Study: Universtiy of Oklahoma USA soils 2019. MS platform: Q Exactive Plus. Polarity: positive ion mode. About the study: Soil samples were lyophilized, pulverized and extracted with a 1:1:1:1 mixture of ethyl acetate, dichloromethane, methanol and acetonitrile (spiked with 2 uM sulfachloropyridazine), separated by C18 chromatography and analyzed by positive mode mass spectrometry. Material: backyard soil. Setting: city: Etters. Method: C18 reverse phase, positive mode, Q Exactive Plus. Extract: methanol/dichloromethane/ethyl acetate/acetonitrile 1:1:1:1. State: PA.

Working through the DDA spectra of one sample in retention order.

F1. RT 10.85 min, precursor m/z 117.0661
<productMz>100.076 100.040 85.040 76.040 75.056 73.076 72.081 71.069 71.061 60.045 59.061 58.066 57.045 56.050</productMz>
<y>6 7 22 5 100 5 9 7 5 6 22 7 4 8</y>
<annotation>"" "C4H6NO2+ (NH3 lost)" "C3H5N2O+ (CH4O lost)" "C2H6NO2+ (C2H3N lost)" "C2H7N2O+ (C2H2O lost)" "C3H9N2+ (CO2 lost)" "" "" "C3H7N2+ (CH2O2 lost)" "C2H6NO+ (C2H3NO lost)" "C2H7N2+ (C2H2O2 lost)" "C3H8N+ (CHNO2 lost)" "C2H5N2+ (C2H4O2 lost)" "C3H6N+ (CH3NO2 lost)"</annotation>
Assignment: Ion C4H9N2O2+, likely [M+H]+ of C4H8N2O2; structure open. Confidence 0.91.
Candidates for C4H8N2O2 [M+H]+, with the chance of each: CC(=O)NNC(C)=O: 0.13; N-Acetylglycinamide, CC(=O)NCC(N)=O: 0.04; not listed: 0.83

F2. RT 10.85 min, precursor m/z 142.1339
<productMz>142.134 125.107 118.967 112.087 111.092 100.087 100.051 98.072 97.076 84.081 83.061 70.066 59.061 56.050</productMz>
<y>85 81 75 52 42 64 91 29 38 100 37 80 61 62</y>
<annotation>"precursor" "C7H13N2+ (NH3 lost)" "" "C5H10N3+ (C2H6 lost)" "C6H11N2+ (CH5N lost)" "C4H10N3+ (C3H6 lost)" "" "C4H8N3+ (C3H8 lost)" "C5H9N2+ (C2H7N lost)" "C5H10N+ (C2H6N2 lost)" "C4H7N2+ (C3H9N lost)" "C4H8N+ (C3H8N2 lost)" "C2H7N2+ (C5H9N lost)" "C3H6N+ (C4H10N2 lost)"</annotation>
Assignment: The ion is C7H16N3+. Confidence 0.99.

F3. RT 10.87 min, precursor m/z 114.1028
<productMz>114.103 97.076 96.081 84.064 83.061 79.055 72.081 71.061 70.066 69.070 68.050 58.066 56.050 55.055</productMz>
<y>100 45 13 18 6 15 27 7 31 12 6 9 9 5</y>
<annotation>"precursor" "C5H9N2+ (NH3 lost)" "" "" "C4H7N2+ (CH5N lost)" "" "C4H10N+ (CH2N2 lost)" "C3H7N2+ (C2H5N lost)" "C4H8N+ (CH4N2 lost)" "" "C4H6N+ (CH6N2 lost)" "C3H8N+ (C2H4N2 lost)" "C3H6N+ (C2H6N2 lost)" "C4H7+ (CH5N3 lost)"</annotation>
Assignment: The ion is C5H12N3+. Confidence 0.99.

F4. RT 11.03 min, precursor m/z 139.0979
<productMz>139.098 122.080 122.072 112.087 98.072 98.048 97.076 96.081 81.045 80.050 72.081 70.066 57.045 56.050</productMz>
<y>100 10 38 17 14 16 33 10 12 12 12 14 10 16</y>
<annotation>"precursor" "" "C6H8N3+ (NH3 lost)" "C5H10N3+ (HCN lost)" "C4H8N3+ (C2H3N lost)" "" "C5H9N2+ (CH2N2 lost)" "" "C4H5N2+ (C2H6N2 lost)" "C5H6N+ (CH5N3 lost)" "C4H10N+ (C2HN3 lost)" "C4H8N+ (C2H3N3 lost)" "C2H5N2+ (C4H6N2 lost)" "C3H6N+ (C3H5N3 lost)"</annotation>
Assignment: The ion is C6H11N4+. Confidence 1.00.

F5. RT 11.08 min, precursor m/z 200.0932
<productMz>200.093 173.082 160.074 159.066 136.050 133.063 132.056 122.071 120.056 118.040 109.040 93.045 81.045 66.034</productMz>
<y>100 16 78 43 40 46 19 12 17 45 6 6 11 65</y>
<annotation>"precursor" "C9H9N4+ (HCN lost)" "C8H8N4+•" "C8H7N4+ (C2H3N lost)" "" "C7H7N3+•" "C7H6N3+ (C3H4N2 lost)" "C6H8N3+ (C4H2N2 lost)" "C6H6N3+ (C4H4N2 lost)" "C6H4N3+ (C4H6N2 lost)" "" "C5H5N2+" "C4H5N2+" "C4H4N+"</annotation>
Assignment: The ion is C10H10N5+. Confidence 1.00.

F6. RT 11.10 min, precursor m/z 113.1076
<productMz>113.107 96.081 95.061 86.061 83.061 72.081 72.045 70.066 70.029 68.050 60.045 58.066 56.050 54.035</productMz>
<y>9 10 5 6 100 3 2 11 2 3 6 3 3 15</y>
<annotation>"precursor" "C6H10N+ (NH3 lost)" "" "" "C4H7N2+ (C2H6 lost)" "" "" "C4H8N+ (C2H5N lost)" "" "" "" "" "" "C3H4N+ (C3H9N lost)"</annotation>
Assignment: Ion C6H13N2+, likely [M+H]+ of C6H12N2; structure open. Confidence 0.96.

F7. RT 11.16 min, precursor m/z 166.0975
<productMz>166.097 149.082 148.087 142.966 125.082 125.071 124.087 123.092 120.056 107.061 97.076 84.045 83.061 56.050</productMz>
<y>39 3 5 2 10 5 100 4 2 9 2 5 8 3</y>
<annotation>"precursor" "" "C8H10N3+ (H2O lost)" "" "" "C6H9N2O+ (C2H3N lost)" "C6H10N3+ (C2H2O lost)" "" "" "C6H7N2+ (C2H5NO lost)" "" "C4H6NO+ (C4H6N2 lost)" "C4H7N2+ (C4H5NO lost)" ""</annotation>
Assignment: The ion is C8H12N3O+. Confidence 0.99.

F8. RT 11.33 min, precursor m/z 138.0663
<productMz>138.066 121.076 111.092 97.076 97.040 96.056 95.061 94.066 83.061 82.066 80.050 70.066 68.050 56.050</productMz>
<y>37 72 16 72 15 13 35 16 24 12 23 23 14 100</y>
<annotation>"precursor" "" "" "" "C4H5N2O+ (C2H3N lost)" "C4H6N3+ (C2H2O lost)" "C5H7N2+ (HNCO lost)" "" "C4H7N2+ (C2HNO lost)" "C5H8N+ (CN2O lost)" "C5H6N+ (CH2N2O lost)" "C4H8N+ (C2N2O lost)" "C4H6N+ (C2H2N2O lost)" "C3H6N+ (C3H2N2O lost)"</annotation>
Assignment: The ion is C6H8N3O+. Confidence 1.00.

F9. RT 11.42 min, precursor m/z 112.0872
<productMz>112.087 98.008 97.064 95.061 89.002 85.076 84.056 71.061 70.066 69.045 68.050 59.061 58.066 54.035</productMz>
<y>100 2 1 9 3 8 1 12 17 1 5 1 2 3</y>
<annotation>"precursor" "" "" "C5H7N2+ (NH3 lost)" "" "C4H9N2+ (HCN lost)" "C3H6N3+ (C2H4 lost)" "C3H7N2+ (C2H3N lost)" "C4H8N+ (CH2N2 lost)" "C3H5N2+ (C2H5N lost)" "C4H6N+ (CH4N2 lost)" "C2H7N2+ (C3H3N lost)" "C3H8N+ (C2H2N2 lost)" "C3H4N+ (C2H6N2 lost)"</annotation>
Assignment: The ion is C5H10N3+. Confidence 1.00.

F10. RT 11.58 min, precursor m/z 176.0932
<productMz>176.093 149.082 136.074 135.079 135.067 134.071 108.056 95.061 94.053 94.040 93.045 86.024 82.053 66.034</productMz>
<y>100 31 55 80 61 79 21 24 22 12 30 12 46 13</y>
<annotation>"precursor" "C7H9N4+ (HCN lost)" "C6H8N4+•" "C7H9N3+•" "C6H7N4+ (C2H3N lost)" "C7H8N3+ (CH2N2 lost)" "C5H6N3+ (C3H4N2 lost)" "C5H7N2+ (C3H3N3 lost)" "C5H6N2+•" "C4H4N3+ (C4H6N2 lost)" "C5H5N2+ (C3H5N3 lost)" "" "" "C4H4N+"</annotation>
Assignment: The ion is C8H10N5+. Confidence 0.99.

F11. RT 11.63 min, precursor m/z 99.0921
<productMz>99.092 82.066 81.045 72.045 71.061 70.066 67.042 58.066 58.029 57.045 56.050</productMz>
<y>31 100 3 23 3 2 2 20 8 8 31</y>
<annotation>"precursor" "C5H8N+ (NH3 lost)" "" "" "" "" "" "C3H8N+ (C2H3N lost)" "" "C2H5N2+ (C3H6 lost)" "C3H6N+ (C2H5N lost)"</annotation>
Assignment: The ion is C5H11N2+. Confidence 0.99.

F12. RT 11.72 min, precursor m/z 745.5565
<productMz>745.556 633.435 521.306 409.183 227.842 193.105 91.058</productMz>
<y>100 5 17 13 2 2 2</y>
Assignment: Unknown.

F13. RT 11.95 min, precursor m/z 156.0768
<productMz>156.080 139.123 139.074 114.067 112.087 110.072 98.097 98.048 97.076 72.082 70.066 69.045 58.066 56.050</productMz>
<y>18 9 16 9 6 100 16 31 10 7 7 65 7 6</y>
<annotation>"" "" "C6H9N3O+•" "C4H8N3O+ (C2H2O lost)" "C5H10N3+ (CO2 lost)" "C5H8N3+ (CH2O2 lost)" "" "" "C5H9N2+ (CHNO2 lost)" "C4H10N+ (C2N2O2 lost)" "C4H8N+ (C2H2N2O2 lost)" "C3H5N2+ (C3H5NO2 lost)" "C3H8N+ (C3H2N2O2 lost)" "C3H6N+"</annotation>
Assignment: Ion C6H10N3O2+, likely [M+H]+ of C6H9N3O2; structure open. Confidence 0.86.
Candidates for C6H9N3O2 [M+H]+, with the chance of each: histidine, NC(Cc1c[nH]cn1)C(=O)O: 0.13; 3-(1-Pyrazolyl)-alanine, NC(Cn1cccn1)C(=O)O: 0.07; 2-(pyrazol-1-ylamino)propanoic acid, CC(Nn1cccn1)C(=O)O: 0.07; not listed: 0.73

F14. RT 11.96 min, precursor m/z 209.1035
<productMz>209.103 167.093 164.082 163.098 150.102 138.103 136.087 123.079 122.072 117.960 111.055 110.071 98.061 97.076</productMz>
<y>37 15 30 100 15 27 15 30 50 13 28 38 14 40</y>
<annotation>"precursor" "C7H11N4O+ (C2H2O lost)" "C8H10N3O+ (CH3NO lost)" "C8H11N4+ (CH2O2 lost)" "C8H12N3+ (CHNO2 lost)" "C7H12N3+ (C2HNO2 lost)" "C7H10N3+ (C2H3NO2 lost)" "C6H9N3+•" "C6H8N3+ (C3H5NO2 lost)" "" "C5H7N2O+ (C4H6N2O lost)" "C5H8N3+ (C4H5NO2 lost)" "C5H8NO+" "C5H9N2+"</annotation>
Assignment: The ion is C9H13N4O2+. Confidence 0.99.
Candidates for C9H14N4O3 [M+H-H2O]+, with the chance of each: Carnosine, NCCC(=O)NC(Cc1cnc[nH]1)C(=O)O: 0.22; not listed: 0.78

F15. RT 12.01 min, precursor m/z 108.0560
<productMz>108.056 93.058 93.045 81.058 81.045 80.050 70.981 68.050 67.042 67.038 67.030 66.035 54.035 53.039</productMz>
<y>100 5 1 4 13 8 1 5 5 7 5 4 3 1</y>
<annotation>"precursor" "" "" "" "C4H5N2+ (HCN lost)" "" "" "C4H6N+ (CN2 lost)" "" "" "C3H3N2+ (C2H3N lost)" "C4H4N+ (CH2N2 lost)" "C3H4N+ (C2H2N2 lost)" "C4H5+ (CHN3 lost)"</annotation>
Assignment: The ion is C5H6N3+. Confidence 0.96.

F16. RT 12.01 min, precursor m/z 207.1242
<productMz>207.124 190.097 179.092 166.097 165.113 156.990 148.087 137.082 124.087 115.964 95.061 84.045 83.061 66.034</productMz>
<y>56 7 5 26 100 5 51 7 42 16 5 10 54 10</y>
<annotation>"precursor" "C10H12N3O+ (NH3 lost)" "C8H11N4O+ (C2H4 lost)" "C8H12N3O+ (C2H3N lost)" "C8H13N4+ (C2H2O lost)" "" "C8H10N3+ (C2H5NO lost)" "C6H9N4+ (C4H6O lost)" "C6H10N3+ (C4H5NO lost)" "" "C5H7N2+" "C4H6NO+" "C4H7N2+" "C4H4N+"</annotation>
Assignment: The ion is C10H15N4O+. Confidence 0.95.

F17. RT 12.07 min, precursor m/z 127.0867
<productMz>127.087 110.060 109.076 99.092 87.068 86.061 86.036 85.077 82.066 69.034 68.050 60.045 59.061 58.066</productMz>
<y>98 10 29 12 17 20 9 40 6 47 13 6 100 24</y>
<annotation>"precursor" "C6H8NO+ (NH3 lost)" "C6H9N2+ (H2O lost)" "C5H11N2+ (CO lost)" "" "C4H8NO+ (C2H3N lost)" "" "C4H9N2+ (C2H2O lost)" "C5H8N+ (CH3NO lost)" "C4H5O+ (C2H6N2 lost)" "C4H6N+ (C2H5NO lost)" "C2H6NO+ (C4H5N lost)" "C2H7N2+ (C4H4O lost)" "C3H8N+ (C3H3NO lost)"</annotation>
Assignment: Ion C6H11N2O+, likely [M+H]+ of C6H10N2O; structure open. Confidence 0.90.
Candidates for C6H10N2O [M+H]+, with the chance of each: CC=CC(=O)NC(C)=N (in silico): 0.08; 2,6-dimethyl-4,5-dihydropyrimidin-4-ol, CC1=NC(C)=NC(O)C1: 0.06; 2-methyl-1,4,5,6-tetrahydro-1,3-diazepin-7-one, CC1=NCCCC(=O)N1: 0.05; N-(methyliminomethyl)but-2-enamide, CC=CC(=O)NC=NC: 0.05; not listed: 0.76

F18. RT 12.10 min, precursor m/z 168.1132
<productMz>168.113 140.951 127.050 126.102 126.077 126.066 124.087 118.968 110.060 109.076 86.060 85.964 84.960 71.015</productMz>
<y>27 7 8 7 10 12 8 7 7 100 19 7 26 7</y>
<annotation>"precursor" "" "" "C6H12N3+ (C2H2O lost)" "" "C5H8N3O+ (C3H6 lost)" "C6H10N3+ (C2H4O lost)" "" "C6H8NO+ (C2H6N2 lost)" "C6H9N2+ (C2H5NO lost)" "C4H8NO+ (C4H6N2 lost)" "" "" ""</annotation>
Assignment: The ion is C8H14N3O+. Confidence 0.98.

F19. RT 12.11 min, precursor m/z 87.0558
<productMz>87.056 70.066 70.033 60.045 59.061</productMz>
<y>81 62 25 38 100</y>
<annotation>"precursor" "" "" "C2H6NO+ (HCN lost)" "C2H7N2+ (CO lost)"</annotation>
Assignment: Ion C3H7N2O+, likely [M+H]+ of C3H6N2O; structure open. Likely class: Carboxylic acids and derivatives. Confidence 0.94.
Candidates for C3H6N2O [M+H]+, with the chance of each: N-methanimidoyl-N-methylformamide, CN(C=N)C=O: 0.36; 3-aminoazetidin-2-one, NC1CNC1=O: 0.07; N-(methyliminomethyl)formamide, CN=CNC=O: 0.05; not listed: 0.52
